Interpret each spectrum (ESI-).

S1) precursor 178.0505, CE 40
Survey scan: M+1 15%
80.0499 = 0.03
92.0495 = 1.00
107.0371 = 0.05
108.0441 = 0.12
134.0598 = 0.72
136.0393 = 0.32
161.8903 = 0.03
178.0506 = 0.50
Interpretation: Ion C9H8NO3-, likely [M-H]- of C9H9NO3; structure open. Confidence 0.99. RT 5.8 min.
Candidates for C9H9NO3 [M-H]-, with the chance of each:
- N-Acetylanthranilic acid, CC(=O)Nc1ccccc1C(=O)O 44%
- 4-Acetamidobenzoic acid, CC(=O)Nc1ccc(C(=O)O)cc1 19%
- none of these 37%
Fragment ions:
- m/z 178.0506 C9H8NO3- precursor
- m/z 136.0393 C7H6NO2- (loss of C2H2O)
- m/z 134.0598 C8H8NO- (loss of CO2)
- m/z 108.0441 C6H6NO- (loss of C3H2O2)
- m/z 92.0495 C6H6N- (loss of C3H2O3)

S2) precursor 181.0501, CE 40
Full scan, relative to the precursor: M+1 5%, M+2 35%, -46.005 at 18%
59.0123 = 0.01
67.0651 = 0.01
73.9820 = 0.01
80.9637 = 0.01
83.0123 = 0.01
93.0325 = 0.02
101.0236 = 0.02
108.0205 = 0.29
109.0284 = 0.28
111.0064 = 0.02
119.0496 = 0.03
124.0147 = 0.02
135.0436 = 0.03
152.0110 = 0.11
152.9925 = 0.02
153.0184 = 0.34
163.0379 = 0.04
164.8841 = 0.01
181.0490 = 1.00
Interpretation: Composition C9H9O4-; not identified further. Likely class: Benzene and substituted derivatives. Confidence 1.00. RT 5.8 min.
Fragment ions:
- m/z 181.0490 C9H9O4- precursor
- m/z 163.0379 C9H7O3- (loss of H2O)
- m/z 153.0184 C7H5O4- (loss of C2H4)
- m/z 135.0436 C8H7O2- (loss of CH2O2)
- m/z 119.0496 C8H7O- (loss of CH2O3)
- m/z 111.0064 C5H3O3- (loss of C4H6O)
- m/z 109.0284 C6H5O2- (loss of C3H4O2)
- m/z 101.0236 C4H5O3- (loss of C5H4O)
- m/z 93.0325 C6H5O- (loss of C3H4O3)
- m/z 59.0123 C2H3O2- (loss of C7H6O2)

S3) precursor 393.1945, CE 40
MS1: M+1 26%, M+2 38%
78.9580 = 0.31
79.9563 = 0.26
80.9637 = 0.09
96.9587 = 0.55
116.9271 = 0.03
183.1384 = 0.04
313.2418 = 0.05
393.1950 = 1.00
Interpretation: Unassigned. RT 5.8 min.

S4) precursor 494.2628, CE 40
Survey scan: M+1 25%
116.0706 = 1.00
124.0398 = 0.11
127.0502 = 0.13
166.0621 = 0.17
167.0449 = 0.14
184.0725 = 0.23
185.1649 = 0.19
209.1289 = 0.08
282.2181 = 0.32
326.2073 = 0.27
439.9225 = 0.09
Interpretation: Ion C23H36N5O7-, likely [M-H]- of C23H37N5O7; structure open. Confidence 0.97. RT 5.8 min.
Fragment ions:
- m/z 209.1289 C11H17N2O2-
- m/z 185.1649 C10H21N2O-
- m/z 167.0449 C7H7N2O3-
- m/z 127.0502 C5H7N2O2-
- m/z 124.0398 C6H6NO2-
- m/z 116.0706 C5H10NO2-

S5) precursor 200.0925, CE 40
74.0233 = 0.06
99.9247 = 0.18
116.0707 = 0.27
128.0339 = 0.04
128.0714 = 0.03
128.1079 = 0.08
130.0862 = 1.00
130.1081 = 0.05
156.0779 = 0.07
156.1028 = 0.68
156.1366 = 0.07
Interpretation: Composition C9H14NO4-; not identified further. Confidence 1.00. RT 5.8 min.
Fragment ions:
- m/z 156.1028 C8H14NO2- (loss of CO2)
- m/z 130.0862 C6H12NO2- (loss of C3H2O2)
- m/z 128.1079 C7H14NO- (loss of C2O3)
- m/z 116.0707 C5H10NO2- (loss of C4H4O2)
- m/z 74.0233 C2H4NO2- (loss of C7H10O2)

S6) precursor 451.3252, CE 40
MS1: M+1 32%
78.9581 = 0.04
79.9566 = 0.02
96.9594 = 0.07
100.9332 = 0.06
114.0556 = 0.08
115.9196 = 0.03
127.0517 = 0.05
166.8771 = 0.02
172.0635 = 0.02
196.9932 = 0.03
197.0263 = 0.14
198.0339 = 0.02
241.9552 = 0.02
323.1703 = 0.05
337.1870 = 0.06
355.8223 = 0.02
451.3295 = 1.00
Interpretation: Unassigned. RT 5.8 min.

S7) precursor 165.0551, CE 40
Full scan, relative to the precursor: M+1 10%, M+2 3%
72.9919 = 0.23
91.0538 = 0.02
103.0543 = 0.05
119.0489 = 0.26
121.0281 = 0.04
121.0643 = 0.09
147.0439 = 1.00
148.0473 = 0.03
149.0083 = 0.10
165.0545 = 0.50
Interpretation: [M-H]-, C9H10O3, O=C(O)C(O)Cc1ccccc1, 3-phenyllactic acid [level 2] Ambiguous: Tropic acid (O=C(O)C(CO)c1ccccc1) fits too. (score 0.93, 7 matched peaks). RT 5.8 min.
Fragment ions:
- m/z 165.0545 C9H9O3- precursor
- m/z 147.0439 C9H7O2- (loss of H2O)
- m/z 119.0489 C8H7O- (loss of CH2O2)
- m/z 103.0543 C8H7- (loss of CH2O3)
- m/z 91.0538 C7H7- (loss of C2H2O3)
- m/z 72.9919 C2HO3- (loss of C7H8)

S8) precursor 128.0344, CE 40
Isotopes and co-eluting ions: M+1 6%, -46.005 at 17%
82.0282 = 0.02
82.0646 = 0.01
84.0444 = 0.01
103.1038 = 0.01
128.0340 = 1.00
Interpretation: Composition C5H6NO3-; not identified further. Possibly formed in the source. Confidence 0.98. RT 5.8 min.
Fragment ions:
- m/z 128.0340 C5H6NO3- precursor
- m/z 84.0444 C4H6NO- (loss of CO2)
- m/z 82.0282 C4H4NO- (loss of CH2O2)

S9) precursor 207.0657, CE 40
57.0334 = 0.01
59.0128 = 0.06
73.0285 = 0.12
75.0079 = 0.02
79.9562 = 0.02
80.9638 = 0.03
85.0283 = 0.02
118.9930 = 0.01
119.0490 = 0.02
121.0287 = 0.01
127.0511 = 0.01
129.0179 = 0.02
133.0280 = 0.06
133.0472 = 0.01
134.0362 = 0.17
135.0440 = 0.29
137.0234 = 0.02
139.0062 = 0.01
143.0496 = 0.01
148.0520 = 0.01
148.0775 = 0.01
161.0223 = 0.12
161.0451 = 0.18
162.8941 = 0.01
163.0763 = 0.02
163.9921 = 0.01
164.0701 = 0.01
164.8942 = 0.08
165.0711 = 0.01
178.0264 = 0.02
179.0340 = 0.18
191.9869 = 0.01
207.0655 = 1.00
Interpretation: Composition C11H11O4-; not identified further. Likely class: Cinnamic acids and derivatives. Confidence 1.00. RT 5.8 min.
Fragment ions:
- m/z 207.0655 C11H11O4- precursor
- m/z 179.0340 C9H7O4- (loss of C2H4)
- m/z 163.0763 C10H11O2- (loss of CO2)
- m/z 161.0223 C9H5O3- (loss of C2H6O)
- m/z 137.0234 C7H5O3- (loss of C4H6O)
- m/z 135.0440 C8H7O2- (loss of C3H4O2)
- m/z 133.0280 C8H5O2- (loss of C3H6O2)
- m/z 129.0179 C5H5O4- (loss of C6H6)
- m/z 121.0287 C7H5O2- (loss of C4H6O2)
- m/z 119.0490 C8H7O- (loss of C3H4O3)
- m/z 85.0283 C4H5O2- (loss of C7H6O2)
- m/z 75.0079 C2H3O3- (loss of C9H8O)
- m/z 73.0285 C3H5O2- (loss of C8H6O2)
- m/z 59.0128 C2H3O2- (loss of C9H8O2)
- m/z 57.0334 C3H5O- (loss of C8H6O3)

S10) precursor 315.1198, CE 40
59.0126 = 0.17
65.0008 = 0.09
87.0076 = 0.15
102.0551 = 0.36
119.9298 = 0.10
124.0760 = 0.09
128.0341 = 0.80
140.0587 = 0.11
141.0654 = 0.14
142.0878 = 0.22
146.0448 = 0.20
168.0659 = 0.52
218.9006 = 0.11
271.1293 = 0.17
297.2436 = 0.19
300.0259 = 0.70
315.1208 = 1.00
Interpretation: Composition C13H19N2O7-; not identified further. Confidence 0.96. RT 5.8 min.
Fragment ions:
- m/z 271.1293 C12H19N2O5- (loss of CO2)
- m/z 168.0659 C8H10NO3- (loss of C5H9NO4)
- m/z 146.0448 C5H8NO4- (loss of C8H11NO3)
- m/z 141.0654 C6H9N2O2- (loss of C7H10O5)
- m/z 128.0341 C5H6NO3- (loss of C8H13NO4)
- m/z 124.0760 C7H10NO- (loss of C6H9NO6)
- m/z 102.0551 C4H8NO2-
- m/z 87.0076 C3H3O3-
- m/z 59.0126 C2H3O2-

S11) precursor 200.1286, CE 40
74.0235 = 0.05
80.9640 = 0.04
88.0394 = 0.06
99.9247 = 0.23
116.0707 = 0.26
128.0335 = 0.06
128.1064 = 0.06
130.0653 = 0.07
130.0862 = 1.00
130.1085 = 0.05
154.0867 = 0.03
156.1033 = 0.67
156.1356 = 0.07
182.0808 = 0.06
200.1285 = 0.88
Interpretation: Ion C10H18NO3-, likely [M-H]- of C10H19NO3; structure open. Confidence 0.98. RT 5.8 min.
Candidates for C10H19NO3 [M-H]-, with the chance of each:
- C4:0 N-Acyl Leucine, CCCC(=O)NC(CC(C)C)C(=O)O 19%
- N-butyryl-isoleucine, CCCC(=O)NC(C(=O)O)C(C)CC 4%
- none of these 77%
Fragment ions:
- m/z 200.1285 C10H18NO3- precursor
- m/z 130.0862 C6H12NO2- (loss of C4H6O)
- m/z 130.0653 C9H8N- (loss of CH10O3)
- m/z 128.1064 C7H14NO- (loss of C3H4O2)
- m/z 128.0335 C5H6NO3- (loss of C5H12)
- m/z 116.0707 C5H10NO2- (loss of C5H8O)
- m/z 88.0394 C3H6NO2- (loss of C7H12O)
- m/z 74.0235 C2H4NO2- (loss of C8H14O)

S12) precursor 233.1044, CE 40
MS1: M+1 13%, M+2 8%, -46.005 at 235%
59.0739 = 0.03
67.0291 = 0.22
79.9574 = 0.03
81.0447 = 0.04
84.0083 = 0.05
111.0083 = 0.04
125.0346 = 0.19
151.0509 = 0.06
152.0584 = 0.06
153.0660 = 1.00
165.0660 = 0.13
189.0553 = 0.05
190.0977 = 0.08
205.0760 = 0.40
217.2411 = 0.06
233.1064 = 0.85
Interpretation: No confident match or formula. RT 5.8 min.

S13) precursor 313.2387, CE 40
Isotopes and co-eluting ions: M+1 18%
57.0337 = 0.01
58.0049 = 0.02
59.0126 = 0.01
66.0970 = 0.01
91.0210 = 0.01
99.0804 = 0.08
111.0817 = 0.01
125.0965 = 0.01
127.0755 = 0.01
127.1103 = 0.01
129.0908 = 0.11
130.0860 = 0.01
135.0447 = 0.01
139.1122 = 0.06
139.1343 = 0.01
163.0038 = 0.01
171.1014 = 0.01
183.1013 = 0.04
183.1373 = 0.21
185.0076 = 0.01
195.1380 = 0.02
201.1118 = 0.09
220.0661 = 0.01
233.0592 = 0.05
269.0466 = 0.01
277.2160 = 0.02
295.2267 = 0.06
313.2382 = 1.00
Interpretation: Composition C18H33O4-; not identified further. Confidence 1.00. RT 5.8 min.
Fragment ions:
- m/z 313.2382 C18H33O4- precursor
- m/z 295.2267 C18H31O3- (loss of H2O)
- m/z 277.2160 C18H29O2- (loss of 2 H2O)
- m/z 201.1118 C10H17O4- (loss of C8H16)
- m/z 195.1380 C12H19O2- (loss of C6H14O2)
- m/z 183.1373 C11H19O2- (loss of C7H14O2)
- m/z 183.1013 C10H15O3- (loss of C8H18O)
- m/z 171.1014 C9H15O3- (loss of C9H18O)
- m/z 139.1122 C9H15O- (loss of C9H18O3)
- m/z 129.0908 C7H13O2- (loss of C11H20O2)
- m/z 127.0755 C7H11O2- (loss of C11H22O2)
- m/z 125.0965 C8H13O- (loss of C10H20O3)
- m/z 99.0804 C6H11O-
- m/z 57.0337 C3H5O-

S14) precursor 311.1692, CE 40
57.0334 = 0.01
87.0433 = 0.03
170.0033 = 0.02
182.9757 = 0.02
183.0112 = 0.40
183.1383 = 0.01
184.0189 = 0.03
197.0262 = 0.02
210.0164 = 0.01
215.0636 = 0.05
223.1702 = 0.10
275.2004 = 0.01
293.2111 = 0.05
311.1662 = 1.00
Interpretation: Ion C17H27O3S-, likely [M-H]- of C17H28O3S; structure open. Confidence 0.90. RT 5.8 min.
Candidates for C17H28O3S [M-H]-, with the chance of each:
- 4-undecylbenzenesulfonic acid, CCCCCCCCCCCc1ccc(S(=O)(=O)O)cc1 43%
- 4-undecan-3-ylbenzenesulfonic acid, CCCCCCCCC(CC)c1ccc(S(=O)(=O)O)cc1 10%
- C11-LAS, CCCCCCC(CCCC)c1ccc(S(=O)(=O)O)cc1 6%
- none of these 41%
Fragment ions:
- m/z 311.1662 C17H27O3S- precursor
- m/z 223.1702 C14H23O2- (loss of C3H4OS)
- m/z 197.0262 C9H9O3S- (loss of C8H18)
- m/z 183.0112 C8H7O3S- (loss of C9H20)
- m/z 87.0433 C4H7O2-

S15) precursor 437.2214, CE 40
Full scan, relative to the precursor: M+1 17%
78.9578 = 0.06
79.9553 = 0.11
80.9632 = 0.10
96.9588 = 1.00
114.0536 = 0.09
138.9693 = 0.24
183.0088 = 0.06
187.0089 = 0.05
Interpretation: No confident match or formula. RT 5.8 min.

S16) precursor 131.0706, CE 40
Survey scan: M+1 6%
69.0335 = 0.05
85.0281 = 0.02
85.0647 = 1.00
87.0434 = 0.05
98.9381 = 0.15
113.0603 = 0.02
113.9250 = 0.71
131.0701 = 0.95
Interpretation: Composition C6H11O3-; not identified further. Confidence 1.00. RT 5.8 min.
Fragment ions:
- m/z 131.0701 C6H11O3- precursor
- m/z 87.0434 C4H7O2- (loss of C2H4O)
- m/z 85.0647 C5H9O- (loss of CH2O2)
- m/z 69.0335 C4H5O- (loss of C2H6O2)

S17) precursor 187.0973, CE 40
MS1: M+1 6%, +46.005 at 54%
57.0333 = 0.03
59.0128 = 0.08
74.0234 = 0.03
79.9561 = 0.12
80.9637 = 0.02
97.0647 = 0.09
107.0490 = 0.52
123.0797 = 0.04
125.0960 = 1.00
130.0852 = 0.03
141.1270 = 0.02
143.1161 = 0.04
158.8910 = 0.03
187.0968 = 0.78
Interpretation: Ion C9H15O4-, likely [M-H]- of C9H16O4; structure open. Likely class: Fatty Acyls. Confidence 0.99. RT 5.8 min.
Candidates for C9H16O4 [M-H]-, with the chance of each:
- Azelaic acid, O=C(O)CCCCCCCC(=O)O 37%
- 3-ethylheptanedioic acid, CCC(CCCC(=O)O)CC(=O)O 12%
- 3,4-dimethylheptanedioic acid, CC(CCC(=O)O)C(C)CC(=O)O 10%
- none of these 41%
Fragment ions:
- m/z 187.0968 C9H15O4- precursor
- m/z 125.0960 C8H13O- (loss of CH2O3)
- m/z 107.0490 C7H7O- (loss of C2H8O3)
- m/z 97.0647 C6H9O- (loss of C3H6O3)
- m/z 59.0128 C2H3O2- (loss of C7H12O2)

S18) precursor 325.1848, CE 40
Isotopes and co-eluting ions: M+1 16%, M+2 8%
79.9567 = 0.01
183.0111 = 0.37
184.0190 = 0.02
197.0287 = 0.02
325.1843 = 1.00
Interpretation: Ion C18H29O3S-, likely [M-H]- of C18H30O3S; structure open. Likely class: Benzene and substituted derivatives. Confidence 1.00. RT 5.8 min.
Candidates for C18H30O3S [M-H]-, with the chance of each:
- 4-dodecan-3-ylbenzenesulfonic acid, CCCCCCCCCC(CC)c1ccc(S(=O)(=O)O)cc1 17%
- 4-dodecan-6-ylbenzenesulfonic acid, CCCCCCC(CCCCC)c1ccc(S(=O)(=O)O)cc1 12%
- 4-dodecan-2-ylbenzenesulfonic acid, CCCCCCCCCCC(C)c1ccc(S(=O)(=O)O)cc1 6%
- Dodecylbenzenesulfonic acid, CCCCCCCCCCCCc1ccc(S(=O)(=O)O)cc1 5%
- none of these 60%
Fragment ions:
- m/z 325.1843 C18H29O3S- precursor
- m/z 183.0111 C8H7O3S- (loss of C10H22)
